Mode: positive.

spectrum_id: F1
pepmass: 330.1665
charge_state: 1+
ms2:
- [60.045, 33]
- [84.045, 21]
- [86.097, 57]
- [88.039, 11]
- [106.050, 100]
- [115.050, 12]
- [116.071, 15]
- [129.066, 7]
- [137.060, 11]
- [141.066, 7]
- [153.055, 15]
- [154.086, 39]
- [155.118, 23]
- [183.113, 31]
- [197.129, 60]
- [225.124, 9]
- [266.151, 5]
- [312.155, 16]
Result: The ion is C14H24N3O6+. RT = 71 s.
Peak assignments: 60.045 C2H6NO+; 84.045 C4H6NO+; 86.097 C5H12N+; 88.039 C3H6NO2+; 106.050 C3H8NO3+; 115.050 C4H7N2O2+; 116.071 C5H10NO2+; 129.066 C5H9N2O2+; 137.060 C8H9O2+; 141.066 C6H9N2O2+; 153.055 C8H9O3+; 154.086 C8H12NO2+; 155.118 C8H15N2O+; 183.113 C9H15N2O2+; 197.129 C10H17N2O2+; 225.124 C11H17N2O3+; 266.151 C13H20N3O3+; 312.155 C14H22N3O5+

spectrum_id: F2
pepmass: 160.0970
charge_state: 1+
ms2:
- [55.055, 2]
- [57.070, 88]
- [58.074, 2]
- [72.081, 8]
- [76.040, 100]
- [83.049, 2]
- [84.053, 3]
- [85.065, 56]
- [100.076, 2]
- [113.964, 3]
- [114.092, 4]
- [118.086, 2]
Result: C7H14NO3+; most likely C7H13NO3 as [M+H]+. No structure assigned. RT = 72 s.
Peak assignments: 57.070 C4H9+; 72.081 C4H10N+; 76.040 C2H6NO2+; 85.065 C5H9O+
Structure candidates for C7H13NO3 [M+H]+, most likely first: Gly-C5:0, CCCCC(=O)NCC(=O)O: 18%; Isovalerylglycine, CC(C)CC(=O)NCC(=O)O: 8%; other: 74%

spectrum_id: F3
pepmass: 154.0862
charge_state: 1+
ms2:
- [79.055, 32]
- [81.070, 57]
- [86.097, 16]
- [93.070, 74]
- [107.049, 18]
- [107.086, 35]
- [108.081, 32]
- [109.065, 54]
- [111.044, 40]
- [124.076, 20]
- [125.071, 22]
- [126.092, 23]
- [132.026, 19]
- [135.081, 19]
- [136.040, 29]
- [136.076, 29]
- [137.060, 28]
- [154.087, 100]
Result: Best ion formula, uncertain: C8H12NO2+. RT = 73 s.
Peak assignments: 79.055 C6H7+; 81.070 C6H9+; 93.070 C7H9+; 107.049 C7H7O+; 108.081 C7H10N+; 109.065 C7H9O+; 111.044 C6H7O2+; 124.076 C7H10NO+; 126.092 C7H12NO+; 136.076 C8H10NO+; 137.060 C8H9O2+; 154.087 C8H12NO2+ precursor

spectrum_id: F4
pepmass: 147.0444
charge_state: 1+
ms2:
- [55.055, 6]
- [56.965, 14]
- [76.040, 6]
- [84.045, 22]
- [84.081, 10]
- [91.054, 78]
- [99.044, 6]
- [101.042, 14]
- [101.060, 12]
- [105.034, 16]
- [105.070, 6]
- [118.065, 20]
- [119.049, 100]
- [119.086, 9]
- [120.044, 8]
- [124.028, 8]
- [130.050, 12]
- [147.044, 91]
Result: The ion is C9H7O2+. RT = 73 s.
Peak assignments: 91.054 C7H7+; 105.034 C7H5O+; 119.049 C8H7O+; 147.044 C9H7O2+ precursor

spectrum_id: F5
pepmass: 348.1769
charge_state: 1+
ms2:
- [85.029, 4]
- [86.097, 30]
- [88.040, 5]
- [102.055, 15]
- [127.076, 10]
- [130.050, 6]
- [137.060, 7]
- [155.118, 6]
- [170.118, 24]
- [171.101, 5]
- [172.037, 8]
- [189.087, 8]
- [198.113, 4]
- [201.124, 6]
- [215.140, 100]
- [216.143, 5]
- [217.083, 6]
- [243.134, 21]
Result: C14H26N3O7+; most likely C14H25N3O7 as [M+H]+. No structure assigned. RT = 75 s.
Peak assignments: 85.029 C4H5O2+; 86.097 C5H12N+; 88.040 C3H6NO2+; 102.055 C4H8NO2+; 127.076 C7H11O2+; 130.050 C5H8NO3+; 137.060 C8H9O2+; 155.118 C8H15N2O+; 170.118 C9H16NO2+; 171.101 C9H15O3+; 189.087 C7H13N2O4+; 198.113 C10H16NO3+; 201.124 C9H17N2O3+; 215.140 C10H19N2O3+; 217.083 C8H13N2O5+; 243.134 C11H19N2O4+

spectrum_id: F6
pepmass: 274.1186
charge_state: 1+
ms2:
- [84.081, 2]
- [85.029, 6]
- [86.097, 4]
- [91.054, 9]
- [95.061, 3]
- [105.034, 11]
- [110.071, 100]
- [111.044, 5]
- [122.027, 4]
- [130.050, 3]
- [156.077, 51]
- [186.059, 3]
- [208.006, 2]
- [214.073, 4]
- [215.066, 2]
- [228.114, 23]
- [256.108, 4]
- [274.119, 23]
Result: Level 3: C14H15N3O3 | [M+H]+ | O=C(Cc1ccccc1)NC(Cc1cnc[nH]1)C(=O)O or isomer. RT = 76 s.
Peak assignments: 91.054 C7H7+; 95.061 C5H7N2+; 110.071 C5H8N3+; 156.077 C6H10N3O2+; 228.114 C13H14N3O+; 256.108 C14H14N3O2+; 274.119 C14H16N3O3+ precursor

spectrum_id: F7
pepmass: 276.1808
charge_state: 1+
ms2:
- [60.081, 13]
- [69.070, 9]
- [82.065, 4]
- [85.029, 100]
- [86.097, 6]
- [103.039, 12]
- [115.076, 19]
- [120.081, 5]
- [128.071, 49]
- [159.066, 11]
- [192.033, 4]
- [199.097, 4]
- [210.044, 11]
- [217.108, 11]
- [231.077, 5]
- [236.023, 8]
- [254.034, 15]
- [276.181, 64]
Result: CAR 6:0;O, C13H25NO5, [M+H]+; acylcarnitine by its class-specific fragments. RT = 76 s.
Peak assignments: 60.081 C3H10N+; 69.070 C5H9+; 82.065 C5H8N+; 85.029 C4H5O2+; 86.097 C5H12N+; 103.039 C4H7O3+; 115.076 C6H11O2+; 120.081 C8H10N+; 128.071 C6H10NO2+; 159.066 C7H11O4+; 199.097 C10H15O4+; 217.108 C10H17O5+; 276.181 C13H26NO5+ precursor

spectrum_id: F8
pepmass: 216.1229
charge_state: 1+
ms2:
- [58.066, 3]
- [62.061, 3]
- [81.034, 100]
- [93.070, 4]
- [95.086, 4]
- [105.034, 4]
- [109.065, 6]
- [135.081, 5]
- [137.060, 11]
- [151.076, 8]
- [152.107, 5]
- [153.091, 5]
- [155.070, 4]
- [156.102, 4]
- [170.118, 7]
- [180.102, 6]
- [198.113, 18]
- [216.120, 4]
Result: The ion is C10H18NO4+. RT = 77 s.
Peak assignments: 81.034 C5H5O+; 109.065 C7H9O+; 135.081 C9H11O+; 137.060 C8H9O2+; 151.076 C9H11O2+; 152.107 C9H14NO+; 153.091 C9H13O2+; 156.102 C8H14NO2+; 170.118 C9H16NO2+; 180.102 C10H14NO2+; 198.113 C10H16NO3+

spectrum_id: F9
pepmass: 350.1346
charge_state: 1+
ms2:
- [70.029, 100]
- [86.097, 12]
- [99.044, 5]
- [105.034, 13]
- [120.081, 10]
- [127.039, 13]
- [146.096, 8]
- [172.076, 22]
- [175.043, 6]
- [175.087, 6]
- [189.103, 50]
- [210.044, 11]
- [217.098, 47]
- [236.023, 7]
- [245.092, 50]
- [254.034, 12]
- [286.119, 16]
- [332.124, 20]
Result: C16H20N3O6+; most likely C16H19N3O6 as [M+H]+. No structure assigned. RT = 77 s.
Peak assignments: 70.029 C3H4NO+; 86.097 C5H12N+; 99.044 C5H7O2+; 105.034 C7H5O+; 120.081 C8H10N+; 127.039 C6H7O3+; 146.096 C10H12N+; 172.076 C11H10NO+; 175.087 C10H11N2O+; 189.103 C11H13N2O+; 217.098 C12H13N2O2+; 245.092 C13H13N2O3+; 286.119 C15H16N3O3+; 332.124 C16H18N3O5+
Structure candidates, most likely first: O=C(CC1NC(=O)C(Cc2ccccc2)NC1=O)NC(CO)C(=O)O as [M+H]+ (in silico): 14%; C=C(NC(=O)C(Cc1ccccc1)NC(=O)C(N)CC(=O)O)C(=O)O as [M+H]+ (in silico): 6%; Asp-Phe-Ser, NC(CC(=O)O)C(=O)NC(Cc1ccccc1)C(=O)NC(CO)C(=O)O as [M+H-H2O]+: 5%; other: 75%

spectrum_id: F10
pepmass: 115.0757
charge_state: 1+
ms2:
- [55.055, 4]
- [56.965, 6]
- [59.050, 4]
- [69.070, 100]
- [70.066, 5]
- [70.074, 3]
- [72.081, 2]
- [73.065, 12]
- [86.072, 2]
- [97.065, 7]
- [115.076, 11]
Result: The ion is C6H11O2+. RT = 77 s.
Peak assignments: 59.050 C3H7O+; 69.070 C5H9+; 73.065 C4H9O+; 97.065 C6H9O+; 115.076 C6H11O2+ precursor

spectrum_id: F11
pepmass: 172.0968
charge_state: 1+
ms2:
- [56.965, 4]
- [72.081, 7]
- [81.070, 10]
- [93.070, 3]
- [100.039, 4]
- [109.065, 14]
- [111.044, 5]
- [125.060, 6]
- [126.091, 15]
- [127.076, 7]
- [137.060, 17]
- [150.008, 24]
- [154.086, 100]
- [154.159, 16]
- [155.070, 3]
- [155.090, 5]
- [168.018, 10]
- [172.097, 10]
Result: The ion is C8H14NO3+. RT = 80 s.
Peak assignments: 72.081 C4H10N+; 81.070 C6H9+; 100.039 C4H6NO2+; 109.065 C7H9O+; 111.044 C6H7O2+; 125.060 C7H9O2+; 126.091 C7H12NO+; 127.076 C7H11O2+; 137.060 C8H9O2+; 154.086 C8H12NO2+; 172.097 C8H14NO3+ precursor

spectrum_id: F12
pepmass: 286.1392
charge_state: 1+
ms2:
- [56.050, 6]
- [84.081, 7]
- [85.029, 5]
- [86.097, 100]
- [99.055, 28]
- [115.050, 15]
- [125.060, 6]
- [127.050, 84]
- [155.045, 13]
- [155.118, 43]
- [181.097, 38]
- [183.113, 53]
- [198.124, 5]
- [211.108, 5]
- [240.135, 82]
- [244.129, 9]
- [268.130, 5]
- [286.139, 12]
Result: The ion is C12H20N3O5+. RT = 81 s.
Peak assignments: 56.050 C3H6N+; 84.081 C5H10N+; 85.029 C4H5O2+; 86.097 C5H12N+; 99.055 C4H7N2O+; 115.050 C4H7N2O2+; 125.060 C7H9O2+; 127.050 C5H7N2O2+; 155.045 C6H7N2O3+; 155.118 C8H15N2O+; 181.097 C9H13N2O2+; 183.113 C9H15N2O2+; 198.124 C9H16N3O2+; 211.108 C10H15N2O3+; 240.135 C11H18N3O3+; 244.129 C10H18N3O4+; 268.130 C12H18N3O4+; 286.139 C12H20N3O5+ precursor

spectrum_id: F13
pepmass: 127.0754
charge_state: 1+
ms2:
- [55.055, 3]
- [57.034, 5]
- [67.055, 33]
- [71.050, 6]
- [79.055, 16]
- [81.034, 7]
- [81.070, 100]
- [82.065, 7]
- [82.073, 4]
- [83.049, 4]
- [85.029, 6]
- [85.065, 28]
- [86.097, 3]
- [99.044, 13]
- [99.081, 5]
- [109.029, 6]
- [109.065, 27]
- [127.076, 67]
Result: The ion is C7H11O2+. RT = 81 s.
Peak assignments: 57.034 C3H5O+; 67.055 C5H7+; 71.050 C4H7O+; 79.055 C6H7+; 81.034 C5H5O+; 81.070 C6H9+; 85.029 C4H5O2+; 85.065 C5H9O+; 99.044 C5H7O2+; 99.081 C6H11O+; 109.065 C7H9O+; 127.076 C7H11O2+ precursor

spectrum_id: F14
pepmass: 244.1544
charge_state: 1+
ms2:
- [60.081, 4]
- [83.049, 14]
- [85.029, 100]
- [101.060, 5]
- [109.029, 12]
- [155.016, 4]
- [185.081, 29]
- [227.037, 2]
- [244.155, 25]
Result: The ion is C12H22NO4+. Class: Fatty Acyls. RT = 82 s.
Peak assignments: 60.081 C3H10N+; 83.049 C5H7O+; 85.029 C4H5O2+; 101.060 C5H9O2+; 109.029 C6H5O2+; 185.081 C9H13O4+; 244.155 C12H22NO4+ precursor

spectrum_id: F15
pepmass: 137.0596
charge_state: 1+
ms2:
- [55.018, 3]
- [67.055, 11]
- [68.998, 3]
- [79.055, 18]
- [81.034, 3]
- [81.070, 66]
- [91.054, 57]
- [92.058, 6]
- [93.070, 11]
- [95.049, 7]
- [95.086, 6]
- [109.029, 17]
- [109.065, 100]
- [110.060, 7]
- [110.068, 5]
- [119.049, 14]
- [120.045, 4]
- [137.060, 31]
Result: The ion is C8H9O2+. RT = 85 s.
Peak assignments: 67.055 C5H7+; 79.055 C6H7+; 81.070 C6H9+; 91.054 C7H7+; 93.070 C7H9+; 95.049 C6H7O+; 109.029 C6H5O2+; 109.065 C7H9O+; 119.049 C8H7O+; 137.060 C8H9O2+ precursor

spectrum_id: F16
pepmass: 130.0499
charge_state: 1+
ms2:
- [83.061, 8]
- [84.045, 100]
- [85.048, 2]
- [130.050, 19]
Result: The ion is C5H8NO3+. May be an in-source fragment. RT = 86 s.
Peak assignments: 84.045 C4H6NO+; 130.050 C5H8NO3+ precursor

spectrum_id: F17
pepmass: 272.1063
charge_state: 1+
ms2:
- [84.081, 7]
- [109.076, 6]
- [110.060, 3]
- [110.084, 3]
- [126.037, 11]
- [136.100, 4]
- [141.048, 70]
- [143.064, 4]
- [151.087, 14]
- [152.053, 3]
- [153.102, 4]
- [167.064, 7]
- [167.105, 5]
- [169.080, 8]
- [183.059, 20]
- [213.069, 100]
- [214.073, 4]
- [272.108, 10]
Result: Level 4: C11H17N3O3S | [M+H]+. RT = 86 s.
Peak assignments: 84.081 C5H10N+; 109.076 C6H9N2+; 126.037 C6H8NS+; 141.048 C6H9N2S+; 151.087 C8H11N2O+; 167.064 C8H11N2S+; 169.080 C8H13N2S+; 183.059 C8H11N2OS+; 213.069 C9H13N2O2S+; 272.108 C11H18N3O3S+ precursor

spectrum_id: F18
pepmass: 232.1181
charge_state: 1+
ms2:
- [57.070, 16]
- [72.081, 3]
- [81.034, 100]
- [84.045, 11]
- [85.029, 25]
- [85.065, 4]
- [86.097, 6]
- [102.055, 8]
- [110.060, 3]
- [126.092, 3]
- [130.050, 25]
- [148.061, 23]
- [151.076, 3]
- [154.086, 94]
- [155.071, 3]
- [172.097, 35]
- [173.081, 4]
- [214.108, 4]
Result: The ion is C10H18NO5+. RT = 87 s.
Peak assignments: 57.070 C4H9+; 81.034 C5H5O+; 84.045 C4H6NO+; 85.029 C4H5O2+; 86.097 C5H12N+; 102.055 C4H8NO2+; 130.050 C5H8NO3+; 148.061 C5H10NO4+; 154.086 C8H12NO2+; 172.097 C8H14NO3+; 173.081 C8H13O4+; 214.108 C10H16NO4+

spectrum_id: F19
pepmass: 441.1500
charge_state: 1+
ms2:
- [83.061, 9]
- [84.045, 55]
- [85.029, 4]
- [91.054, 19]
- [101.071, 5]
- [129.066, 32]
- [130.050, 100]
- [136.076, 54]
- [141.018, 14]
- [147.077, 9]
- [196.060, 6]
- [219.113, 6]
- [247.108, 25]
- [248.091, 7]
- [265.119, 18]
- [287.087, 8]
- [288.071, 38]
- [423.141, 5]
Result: C19H25N2O10+; most likely C19H24N2O10 as [M+H]+. No structure assigned. RT = 90 s.
Peak assignments: 83.061 C4H7N2+; 84.045 C4H6NO+; 85.029 C4H5O2+; 91.054 C7H7+; 101.071 C4H9N2O+; 129.066 C5H9N2O2+; 130.050 C5H8NO3+; 136.076 C8H10NO+; 141.018 C6H5O4+; 147.077 C5H11N2O3+; 196.060 C9H10NO4+; 219.113 C12H15N2O2+; 247.108 C13H15N2O3+; 248.091 C13H14NO4+; 265.119 C13H17N2O4+; 287.087 C11H15N2O7+; 288.071 C11H14NO8+; 423.141 C19H23N2O9+
Structure candidates for C19H24N2O10 [M+H]+, most likely first: NC(=O)CCC(NC(=O)Cc1ccccc1)C(=O)OC1OC(C(=O)O)C(O)C(O)C1O (in silico): 13%; other: 87%

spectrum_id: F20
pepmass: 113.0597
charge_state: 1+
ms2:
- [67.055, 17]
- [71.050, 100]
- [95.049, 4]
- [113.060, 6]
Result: The ion is C6H9O2+. May be an in-source fragment. RT = 91 s.
Peak assignments: 67.055 C5H7+; 71.050 C4H7O+; 95.049 C6H7O+; 113.060 C6H9O2+ precursor

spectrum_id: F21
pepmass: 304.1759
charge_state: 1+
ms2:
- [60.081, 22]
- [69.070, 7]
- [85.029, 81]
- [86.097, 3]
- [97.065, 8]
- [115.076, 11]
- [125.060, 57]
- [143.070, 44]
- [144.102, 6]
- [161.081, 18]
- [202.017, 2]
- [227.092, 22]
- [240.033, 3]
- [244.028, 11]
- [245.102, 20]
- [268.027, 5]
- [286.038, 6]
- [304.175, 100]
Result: Level 3: CAR 7:1;O2 | C14H25NO6 | [M+H]+. RT = 94 s.
Peak assignments: 60.081 C3H10N+; 69.070 C5H9+; 85.029 C4H5O2+; 97.065 C6H9O+; 115.076 C6H11O2+; 125.060 C7H9O2+; 143.070 C7H11O3+; 144.102 C7H14NO2+; 161.081 C7H13O4+; 227.092 C11H15O5+; 245.102 C11H17O6+; 304.175 C14H26NO6+ precursor

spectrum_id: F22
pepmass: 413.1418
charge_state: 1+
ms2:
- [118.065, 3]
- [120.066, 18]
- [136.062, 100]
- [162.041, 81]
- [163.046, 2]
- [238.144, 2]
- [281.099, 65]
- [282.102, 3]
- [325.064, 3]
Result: [M+H]+, C15H20N6O8, CC(O)C(NC(=O)Nc1ncnc2c1ncn2C1OC(CO)C(O)C1O)C(=O)O, N6-Threonylcarbamoyladenosine [level 2]. RT = 95 s.
Peak assignments: 120.066 C4H10NO3+ (*NC(C(=O)O)C(C)O); 136.062 C5H6N5+ protonated adenine; 162.041 C6H4N5O+; 281.099 C10H13N6O4+ (*n1cnc2c(NC(=O)NC(C(=O)O)C(C)O)ncnc21)

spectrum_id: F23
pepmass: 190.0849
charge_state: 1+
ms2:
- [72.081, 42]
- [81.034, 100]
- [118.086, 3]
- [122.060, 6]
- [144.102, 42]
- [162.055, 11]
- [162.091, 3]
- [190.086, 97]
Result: The ion is C11H12NO2+. RT = 95 s.
Peak assignments: 81.034 C5H5O+; 122.060 C7H8NO+; 162.055 C9H8NO2+; 190.086 C11H12NO2+ precursor

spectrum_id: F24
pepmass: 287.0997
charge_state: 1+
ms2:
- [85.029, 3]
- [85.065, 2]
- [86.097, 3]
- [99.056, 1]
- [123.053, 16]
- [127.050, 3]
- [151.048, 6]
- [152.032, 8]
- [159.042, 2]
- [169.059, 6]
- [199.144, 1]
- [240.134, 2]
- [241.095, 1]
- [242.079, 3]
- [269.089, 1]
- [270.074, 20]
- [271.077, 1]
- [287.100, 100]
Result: Formula C13H16N2O4, ion [M+Na]+. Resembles Phenylacetylglutamine (NC(=O)CCC(NC(=O)Cc1ccccc1)C(=O)O) but not peak for peak; possibly an isomer. RT = 95 s.
Peak assignments: 123.053 C4H8N2NaO+; 151.048 C5H8N2NaO2+; 152.032 C5H7NNaO3+; 169.059 C5H10N2NaO3+; 270.074 C13H13NNaO4+; 287.100 C13H16N2NaO4+ precursor

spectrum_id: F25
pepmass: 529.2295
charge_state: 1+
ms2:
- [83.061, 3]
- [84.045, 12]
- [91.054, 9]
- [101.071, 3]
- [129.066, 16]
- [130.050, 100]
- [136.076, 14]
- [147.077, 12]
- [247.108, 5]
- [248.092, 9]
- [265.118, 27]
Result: The ion is C26H33N4O8+. RT = 99 s.
Peak assignments: 84.045 C4H6NO+; 91.054 C7H7+; 129.066 C5H9N2O2+; 130.050 C5H8NO3+; 136.076 C8H10NO+; 147.077 C5H11N2O3+; 247.108 C13H15N2O3+; 248.092 C13H14NO4+; 265.118 C13H17N2O4+
Structure candidates for C13H16N2O4 [2M+H]+, most likely first: Phenylacetylglutamine, NC(=O)CCC(NC(=O)Cc1ccccc1)C(=O)O: 30%; other: 70%

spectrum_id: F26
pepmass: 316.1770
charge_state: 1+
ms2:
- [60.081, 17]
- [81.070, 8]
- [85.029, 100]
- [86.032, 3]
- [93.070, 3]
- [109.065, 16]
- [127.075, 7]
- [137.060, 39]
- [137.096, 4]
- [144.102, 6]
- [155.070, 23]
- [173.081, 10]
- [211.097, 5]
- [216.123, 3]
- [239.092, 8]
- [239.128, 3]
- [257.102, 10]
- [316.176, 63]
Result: Lipid: CAR 8:2;O2 (C15H25NO6, [M+H]+). RT = 102 s.
Peak assignments: 60.081 C3H10N+; 81.070 C6H9+; 85.029 C4H5O2+; 109.065 C7H9O+; 127.075 C7H11O2+; 137.060 C8H9O2+; 144.102 C7H14NO2+; 155.070 C8H11O3+; 173.081 C8H13O4+; 211.097 C11H15O4+; 239.092 C12H15O5+; 257.102 C12H17O6+; 316.176 C15H26NO6+ precursor

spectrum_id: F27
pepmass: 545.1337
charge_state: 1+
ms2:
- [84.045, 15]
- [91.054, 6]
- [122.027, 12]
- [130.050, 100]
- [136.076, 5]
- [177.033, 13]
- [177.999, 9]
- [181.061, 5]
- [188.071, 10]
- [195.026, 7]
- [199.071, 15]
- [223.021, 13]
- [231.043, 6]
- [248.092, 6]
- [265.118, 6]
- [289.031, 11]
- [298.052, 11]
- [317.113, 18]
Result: C21H29N4O9S2+; most likely C21H28N4O9S2 as [M+H]+. No structure assigned. Class: Carboxylic acids and derivatives. RT = 103 s.
Peak assignments: 84.045 C4H6NO+; 91.054 C7H7+; 122.027 C3H8NO2S+; 130.050 C5H8NO3+; 136.076 C8H10NO+; 181.061 C8H9N2O3+; 188.071 C11H10NO2+; 199.071 C8H11N2O4+; 248.092 C13H14NO4+; 265.118 C13H17N2O4+
Structure candidates for C21H28N4O9S2 [M+H]+, most likely first: NC(CSSCC(NC(=O)CCC(NC(=O)Cc1ccccc1)C(=O)O)C(=O)NCC(=O)O)C(=O)O (in silico): 20%; other: 80%

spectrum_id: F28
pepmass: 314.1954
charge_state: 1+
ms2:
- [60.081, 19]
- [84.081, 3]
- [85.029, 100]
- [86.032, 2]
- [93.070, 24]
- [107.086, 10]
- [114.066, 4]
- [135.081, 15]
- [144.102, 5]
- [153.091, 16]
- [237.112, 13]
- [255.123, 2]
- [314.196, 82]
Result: Level 3: CAR 9:2;O | C16H27NO5 | [M+H]+. RT = 104 s.
Peak assignments: 60.081 C3H10N+; 85.029 C4H5O2+; 93.070 C7H9+; 107.086 C8H11+; 135.081 C9H11O+; 144.102 C7H14NO2+; 153.091 C9H13O2+; 237.112 C13H17O4+; 314.196 C16H28NO5+ precursor

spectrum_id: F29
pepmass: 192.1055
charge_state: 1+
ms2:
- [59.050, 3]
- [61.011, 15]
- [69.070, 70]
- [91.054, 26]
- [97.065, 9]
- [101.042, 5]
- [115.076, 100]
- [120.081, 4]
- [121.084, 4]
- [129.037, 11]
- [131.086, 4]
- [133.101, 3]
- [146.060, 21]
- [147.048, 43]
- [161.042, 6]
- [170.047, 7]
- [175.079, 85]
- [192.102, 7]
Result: The ion is C8H18NO2S+. RT = 105 s.
Peak assignments: 61.011 C2H5S+; 69.070 C5H9+; 91.054 C7H7+; 97.065 C6H9O+; 101.042 C5H9S+; 115.076 C6H11O2+; 129.037 C6H9OS+; 147.048 C6H11O2S+; 175.079 C8H15O2S+

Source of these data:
Sample origin: Homo sapiens
MS platform: Q Exactive
Material: urine
Method: C18 positive ESI, Q Exactive
Clinical group: healthy
Extract: methanol
Project: Amerindians UrbanizationGradient
Keywords: feces, urine, skin, urban
MassIVE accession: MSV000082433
